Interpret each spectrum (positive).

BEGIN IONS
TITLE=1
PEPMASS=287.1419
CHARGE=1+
55.0545 5 C4H7+
56.0497 20 C3H6N+
57.0700 5 C4H9+
57.8900 3
58.9954 4 C2H3S+
67.0542 3 C5H7+
73.0106 5 C3H5S+
81.0699 7 C6H9+
83.0858 4 C6H11+
85.0105 4 C4H5S+
86.0059 11 C3H4NS+
88.0211 4 C3H6NS+ (loss of C10H17NO3)
89.0036 3
91.0683 4
98.9837 5
102.0549 12 C4H8NO2+ (loss of C9H15NOS)
107.0856 5 C8H11+ (loss of C5H12N2O3S)
116.0162 14 C4H6NOS+ (loss of C9H17NO2)
124.1127 4 C8H14N+ (loss of C5H9NO3S)
126.1275 27 C8H16N+ (loss of C5H7NO3S)
138.1278 6 C9H16N+ (loss of C4H7NO3S)
141.0733 12 C8H13S+ (loss of C5H10N2O3)
143.0272 6 C5H7N2OS+ (loss of C8H16O2)
184.1159 13 C10H18NS+ (loss of C3H5NO3)
184.1334 22 C10H18NO2+ (loss of C3H5NOS)
189.0328 5 C6H9N2O3S+ (loss of C7H14)
244.0996 7 C11H18NO3S+ (loss of C2H5N)
280.9638 4
287.1421 100 precursor
END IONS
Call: The ion is C13H23N2O3S+. Another ion of the same compound would help confirm this. Elutes at 4.4 min.

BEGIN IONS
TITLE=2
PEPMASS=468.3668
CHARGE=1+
55.0543 3
57.0338 3
57.0699 3
60.0810 25 C3H10N+
67.0543 5 C5H7+
71.0728 3
81.0699 9 C6H9+
85.0283 100 C4H5O2+
86.0963 35 C5H12N+
95.0854 11 C7H11+
101.8753 2
104.1069 81 C5H14NO+
109.1011 3
124.9998 14
144.1020 4
147.0334 2
184.0732 67 C9H12O4+•
358.2539 3
415.3139 3
450.3005 4
468.3681 59 precursor
END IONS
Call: Lipid: CAR 20:2;O (C27H49NO5, [M+H]+). The places of the oxygens and of any double bond are not determined. Elutes at 7.0 min.

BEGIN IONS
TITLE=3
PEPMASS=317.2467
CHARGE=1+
55.0544 39 C4H7+
67.0543 66 C5H7+
69.0699 28 C5H9+
79.0540 33 C6H7+
81.0698 55 C6H9+
85.0648 11
91.0636 21
93.0695 35 C7H9+
95.0855 36 C7H11+
105.0698 100 C8H9+
107.0854 13 C8H11+
117.0697 43 C9H9+
119.0855 48 C9H11+ (loss of C12H22O2)
121.1009 14 C9H13+ (loss of C12H20O2)
129.0701 36 C10H9+ (loss of C11H24O2)
131.0853 72 C10H11+ (loss of C11H22O2)
133.1010 25 C10H13+ (loss of C11H20O2)
141.0697 26 C11H9+ (loss of C10H24O2)
143.0851 17 C11H11+ (loss of C10H22O2)
145.1011 42 C11H13+ (loss of C10H20O2)
147.1170 11 C11H15+ (loss of C10H18O2)
149.0959 16
155.0854 11 C12H11+ (loss of C9H22O2)
157.1011 32 C12H13+ (loss of C9H20O2)
159.1169 17 C12H15+ (loss of C9H18O2)
161.1325 16 C12H17+ (loss of C9H16O2)
169.1008 11 C13H13+ (loss of C8H20O2)
173.0964 12
173.1323 16 C13H17+ (loss of C8H16O2)
183.1165 16
197.1324 11
201.1268 14 C14H17O+ (loss of C7H16O)
243.2104 16 C18H27+ (loss of C3H6O2)
267.2108 18 C20H27+ (loss of CH6O2)
285.2215 26 C20H29O+ (loss of CH4O)
317.2474 83 precursor
END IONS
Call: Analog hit: FA 20:4;O | [M+H-H2O]+ | delta +14.0157 | +CH2. (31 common, 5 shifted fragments) Ion formula C21H33O2+. Suggests one more CH2 (methylated form or homolog). Treat the relationship as a lead only. Elutes at 8.2 min.

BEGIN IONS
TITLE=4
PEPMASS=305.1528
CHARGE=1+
50.9738 4
55.0543 7 C4H7+
56.0496 16 C3H6N+
58.9952 10 C2H3S+
67.0544 27 C5H7+
67.0575 5
73.0107 7 C3H5S+
76.0214 21 C2H6NS+
76.0389 7 C2H6NO2+
81.0697 12 C6H9+
84.0444 7 C4H6NO+
86.0058 14 C3H4NS+
86.9898 9 C3H3OS+
102.0550 11 C4H8NO2+
107.0857 6 C8H11+ (loss of C5H14N2O4S)
109.1011 11 C8H13+ (loss of C5H12N2O4S)
112.0392 5 C5H6NO2+ (loss of C8H19NO2S)
115.0582 5 C6H11S+ (loss of C7H14N2O4)
116.0164 33 C4H6NOS+ (loss of C9H19NO3)
126.1277 20 C8H16N+ (loss of C5H9NO4S)
130.0496 7 C5H8NO3+ (loss of C8H17NOS)
141.0727 8 C8H13S+ (loss of C5H12N2O4)
144.0111 13 C5H6NO2S+ (loss of C8H19NO2)
158.1000 10 C8H16NS+ (loss of C5H9NO4)
158.1176 7 C8H16NO2+ (loss of C5H9NO2S)
162.0215 19 C5H8NO3S+ (loss of C8H17NO)
179.0482 5 C5H11N2O3S+ (loss of C8H14O)
184.1161 12 C10H18NS+ (loss of C3H7NO4)
184.1330 16 C10H18NO2+ (loss of C3H7NO2S)
192.1742 5
244.1004 12 C11H18NO3S+ (loss of C2H7NO)
287.1421 100 C13H23N2O3S+ (loss of H2O)
301.3603 5
END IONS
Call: Likely formula C13H24N2O4S ([M+H]+, ion C13H25N2O4S+). Class: Carboxylic acids and derivatives. Elutes at 4.4 min.

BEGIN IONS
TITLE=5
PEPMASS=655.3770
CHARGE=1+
56.0497 4 C3H6N+
69.0699 9 C5H9+
70.0651 78 C4H8N+
72.0807 45 C4H10N+
74.0600 3
84.0443 34 C4H6NO+
84.0807 5 C5H10N+
86.0963 100 C5H12N+
101.0711 10 C4H9N2O+
120.0810 7 C8H10N+
128.1067 5 C7H14NO+
129.1017 7 C6H13N2O+
130.0497 35 C5H8NO3+
130.0865 3
130.1057 3
136.0758 3
143.1182 3
147.0764 39 C5H11N2O3+
167.0813 6 C8H11N2O2+
169.0607 4
173.1285 5 C8H17N2O2+
183.1127 6 C9H15N2O2+
184.1080 3
200.1034 4
200.1379 4
201.1236 8 C9H17N2O3+
212.1029 23 C9H14N3O3+
214.1192 5 C9H16N3O3+
243.1348 4
244.1668 3
260.1592 9
296.1962 6 C15H26N3O3+
297.1579 5
325.1862 8
471.2564 13
471.7674 3
END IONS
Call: Likely formula C29H50N8O9 ([M+H]+, ion C29H51N8O9+). Class: Polypeptides. Elutes at 4.4 min.

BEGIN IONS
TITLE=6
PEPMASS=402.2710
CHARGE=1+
56.0497 4 C3H6N+
70.0651 24 C4H8N+
72.0807 3
83.0601 9 C4H7N2+
84.0445 18 C4H6NO+
84.0807 100 C5H10N+
86.0963 26 C5H12N+
101.0709 11 C4H9N2O+
101.1071 5 C5H13N2+
129.0654 6 C5H9N2O2+
129.1021 49 C6H13N2O+
167.8117 3
173.1320 3
197.1287 11 C10H17N2O2+
201.1552 3
204.8586 3
205.0973 5 C11H13N2O2+ (loss of C7H23N3O3)
213.8733 3
222.1227 3
223.1074 3
239.1503 7 C11H19N4O2+ (loss of C7H17NO3)
240.1334 11 C11H18N3O3+ (loss of C7H18N2O2)
256.1644 17 C12H22N3O3+ (loss of C6H14N2O2)
257.1508 10
258.1507 5
271.1490 3
274.1758 11 C12H24N3O4+ (loss of C6H12N2O)
300.7515 3
307.1600 3
385.2465 3
402.2716 27 precursor
END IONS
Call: Likely formula C18H35N5O5 ([M+H]+, ion C18H36N5O5+). Class: Polypeptides. Elutes at 3.1 min.

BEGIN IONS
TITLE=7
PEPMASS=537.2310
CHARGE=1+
70.0651 20 C4H8N+
72.0808 5 C4H10N+
84.0443 4
84.0808 8 C5H10N+
86.0964 6 C5H12N+
91.0691 2
101.0708 5 C4H9N2O+
103.0538 2
110.0712 2
120.0807 100 C8H10N+
129.0659 7 C5H9N2O2+
129.1019 5 C6H13N2O+
134.0450 8
155.0811 3
177.1025 3
191.0666 3
191.1176 2
262.1027 6 C9H16N3O6+
276.1331 11
319.1761 4
347.1702 8
376.1979 4
404.1907 3
537.2247 4 precursor
END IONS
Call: Likely formula C23H32N6O9 ([M+H]+, ion C23H33N6O9+). Elutes at 3.3 min.

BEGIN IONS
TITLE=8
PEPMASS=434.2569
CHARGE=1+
55.0546 10 C4H7+
56.0497 8 C3H6N+
57.0701 5 C4H9+
58.9951 9 C2H3S+
67.0543 29 C5H7+
69.0698 8 C5H9+
74.0056 6 C2H4NS+
76.0215 16 C2H6NS+
79.0542 18 C6H7+
81.0698 23 C6H9+
83.0854 7 C6H11+
86.0059 11 C3H4NS+
86.9897 6 C3H3OS+
87.0262 10 C4H7S+
88.0216 5 C3H6NS+
91.0543 13 C7H7+
91.0613 8
93.0699 26 C7H9+
95.0854 26 C7H11+
97.0106 22 C5H5S+
105.0697 13 C8H9+
107.0854 14 C8H11+
109.1012 12 C8H13+
119.0854 7 C9H11+
121.1011 15 C9H13+
133.1010 7 C10H13+
135.1162 5 C10H15+
137.0417 6 C8H9S+
151.0573 6 C9H11S+
276.2314 7 C18H30NO+ (loss of C3H10O5S)
335.2034 6 C20H31O2S+ (loss of CH9NO4)
352.2293 24 C20H34NO2S+ (loss of CH6O4)
370.2407 23 C20H36NO3S+ (loss of CH2O2 + H2O)
398.2355 24 C21H36NO4S+ (loss of 2 H2O)
416.2456 71 C21H38NO5S+ (loss of H2O)
434.2561 100 precursor
END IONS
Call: Likely formula C21H39NO6S ([M+H]+, ion C21H40NO6S+). Elutes at 4.9 min.

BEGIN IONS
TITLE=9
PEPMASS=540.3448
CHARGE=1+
60.0810 13 C3H10N+
71.0731 6
86.0963 29 C5H12N+
87.0409 3
90.1003 3
104.1069 100 C5H14NO+
124.9999 12 C2H6O4P+
184.0725 19 C5H15NO4P+
497.5599 4
540.3428 12 precursor
END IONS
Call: The ion is C29H51NO6P+. Class: Glycerophospholipids. Elutes at 7.2 min.

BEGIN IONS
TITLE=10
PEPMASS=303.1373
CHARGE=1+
55.0181 4 C3H3O+
55.0545 21 C4H7+
56.0497 5 C3H6N+
58.9952 11 C2H3S+
67.0543 10 C5H7+
69.0336 5 C4H5O+
76.0215 31 C2H6NS+
79.0541 34 C6H7+
80.0497 5 C5H6N+
81.0698 40 C6H9+
84.0442 7 C4H6NO+
85.0105 18 C4H5S+
86.0060 6 C3H4NS+
86.0963 14 C5H12N+
87.0996 4
95.0855 6 C7H11+
97.1010 8 C7H13+
105.0700 21 C8H9+ (loss of C5H14N2O4S)
107.0853 24 C8H11+ (loss of C5H12N2O4S)
109.0652 4
113.0420 20 C6H9S+ (loss of C7H14N2O4)
116.0165 23 C4H6NOS+ (loss of C9H17NO3)
124.1120 7 C8H14N+ (loss of C5H9NO4S)
125.0965 7 C8H13O+ (loss of C5H10N2O3S)
130.0494 6 C5H8NO3+ (loss of C8H15NOS)
139.0574 8 C8H11S+ (loss of C5H12N2O4)
143.0273 9 C5H7N2OS+ (loss of C8H16O3)
144.0114 8 C5H6NO2S+ (loss of C8H17NO2)
162.0101 4
162.0221 18 C5H8NO3S+ (loss of C8H15NO)
179.0492 20 C5H11N2O3S+ (loss of C8H12O)
182.0998 15 C10H16NS+ (loss of C3H7NO4)
182.1172 11 C10H16NO2+ (loss of C3H7NO2S)
189.0323 15 C6H9N2O3S+ (loss of C7H14O)
259.0340 4
285.1265 100 C13H21N2O3S+ (loss of H2O)
END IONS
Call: The ion is C13H23N2O4S+. Class: Carboxylic acids and derivatives. Elutes at 4.1 min.

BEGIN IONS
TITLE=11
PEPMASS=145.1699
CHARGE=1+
55.0545 5 C4H7+ (loss of C4H14N2)
62.9292 10
72.0807 8 C4H10N+ (loss of C4H11N)
100.1120 100 C6H14N+ (loss of C2H7N)
121.9661 28
END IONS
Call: Likely formula C8H20N2 ([M+H]+, ion C8H21N2+). Class: Organonitrogen compounds. Elutes at 8.6 min.
Possible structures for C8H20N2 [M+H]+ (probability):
  1-N,1-N,3-N,3-N-tetramethylbutane-1,3-diamine, CC(CCN(C)C)N(C)C: 12%
  1-N,3-N-diethylbutane-1,3-diamine, CCNCCC(C)NCC: 3%
  something else: 85%

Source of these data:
Species: Mus musculus
MS platform: Q Exactive
Extract: 70% methanol
Material: jejunum
Genotype: wild type
Study: BAAT knockout mouse metabolome
